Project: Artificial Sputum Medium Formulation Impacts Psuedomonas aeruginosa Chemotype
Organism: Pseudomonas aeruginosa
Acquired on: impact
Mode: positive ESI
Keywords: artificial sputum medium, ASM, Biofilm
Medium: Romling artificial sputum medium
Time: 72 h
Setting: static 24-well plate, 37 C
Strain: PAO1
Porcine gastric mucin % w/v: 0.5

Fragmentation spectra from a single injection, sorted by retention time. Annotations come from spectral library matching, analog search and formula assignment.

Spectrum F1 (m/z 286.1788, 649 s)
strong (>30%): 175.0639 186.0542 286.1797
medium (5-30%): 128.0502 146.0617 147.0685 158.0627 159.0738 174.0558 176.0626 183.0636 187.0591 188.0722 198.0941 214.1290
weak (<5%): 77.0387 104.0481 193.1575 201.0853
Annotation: C18H24NO2+; most likely C18H23NO2 as [M+H]+. No structure assigned. Class: Quinolines and derivatives.
Chance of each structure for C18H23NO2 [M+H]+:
  30% 1-hydroxy-2-(non-1-en-1-yl)quinolin-4-one, CCCCCCCC=Cc1cc(=O)c2ccccc2n1O
  12% CCCCCCCC=Cc1[nH]c2ccccc2c(=O)c1O (in silico)
  58% not listed
Peak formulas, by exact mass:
  286.1797 C18H24NO2+ precursor
  193.1575 C13H21O+ (loss of C5H3NO)
  186.0542 C11H8NO2+
  174.0558 C10H8NO2+
  128.0502 C9H6N+
  104.0481 C7H6N+
  77.0387 C6H5+

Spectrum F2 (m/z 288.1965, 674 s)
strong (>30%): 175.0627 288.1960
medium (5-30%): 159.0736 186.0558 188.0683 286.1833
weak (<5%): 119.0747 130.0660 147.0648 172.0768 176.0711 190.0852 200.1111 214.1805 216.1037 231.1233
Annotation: The ion is C18H26NO2+. Class: Quinolines and derivatives.
Peak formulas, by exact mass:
  288.1960 C18H26NO2+ precursor
  190.0852 C11H12NO2+ (loss of C7H14)
  176.0711 C10H10NO2+
  172.0768 C11H10NO+
  130.0660 C9H8N+

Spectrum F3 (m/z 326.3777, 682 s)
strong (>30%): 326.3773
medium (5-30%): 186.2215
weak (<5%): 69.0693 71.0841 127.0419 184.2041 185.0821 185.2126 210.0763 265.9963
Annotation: Didecyl-dimethylammonium, CCCCCCCCCC[N+](C)(C)CCCCCCCCCC or a close isomer (C22H48N, [M]+). Class: Organonitrogen compounds.
Chance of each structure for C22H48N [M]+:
  97% Didecyl-dimethylammonium, CCCCCCCCCC[N+](C)(C)CCCCCCCCCC
  3% not listed
Peak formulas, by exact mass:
  326.3773 C22H48N+ precursor
  186.2215 C12H28N+
  71.0841 C5H11+
  69.0693 C5H9+

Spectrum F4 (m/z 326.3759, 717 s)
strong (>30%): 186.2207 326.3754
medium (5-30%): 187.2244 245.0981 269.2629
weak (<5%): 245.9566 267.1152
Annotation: Didecyl-dimethylammonium, CCCCCCCCCC[N+](C)(C)CCCCCCCCCC or a close isomer (C22H48N, [M]+). Class: Organonitrogen compounds.
Chance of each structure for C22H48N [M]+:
  93% Didecyl-dimethylammonium, CCCCCCCCCC[N+](C)(C)CCCCCCCCCC
  7% not listed
Peak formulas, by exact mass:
  326.3754 C22H48N+ precursor
  186.2207 C12H28N+

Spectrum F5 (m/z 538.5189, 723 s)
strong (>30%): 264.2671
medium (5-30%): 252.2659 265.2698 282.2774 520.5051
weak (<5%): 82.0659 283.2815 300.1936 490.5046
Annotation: [M+H]+ of Cer 18:1;O2/16:0, C34H67NO3 (rule-based lipid annotation).
Peak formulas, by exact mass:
  520.5051 C34H66NO2+ (loss of H2O)
  282.2774 C18H36NO+
  264.2671 C18H34N+
  82.0659 C5H8N+

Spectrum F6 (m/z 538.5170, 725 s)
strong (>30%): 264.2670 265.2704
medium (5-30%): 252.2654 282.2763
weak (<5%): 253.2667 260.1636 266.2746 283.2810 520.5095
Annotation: Lipid: Cer 18:1;O2/16:0 (C34H67NO3, [M+H]+).
Peak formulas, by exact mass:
  264.2670 C18H34N+

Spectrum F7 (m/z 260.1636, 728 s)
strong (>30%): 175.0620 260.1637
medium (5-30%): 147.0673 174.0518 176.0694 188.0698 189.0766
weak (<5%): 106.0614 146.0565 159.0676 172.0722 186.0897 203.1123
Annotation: Neutral formula C16H21NO2 ([M+H]+); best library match 2-heptyl-3-hydroxy-4(1H)-Quinolone, SMILES CCCCCCCc1[nH]c2ccccc2c(=O)c1O. Compound class: Quinolines and derivatives.
Peak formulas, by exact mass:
  260.1637 C16H22NO2+ precursor
  188.0698 C11H10NO2+ (loss of C5H12)
  176.0694 C10H10NO2+ (loss of C6H12)

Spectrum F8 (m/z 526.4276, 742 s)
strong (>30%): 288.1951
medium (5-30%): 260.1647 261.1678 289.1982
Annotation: C31H60NO3S+ fits the precursor and fragments; [M+H]+ of C31H59NO3S. Structure not assigned.
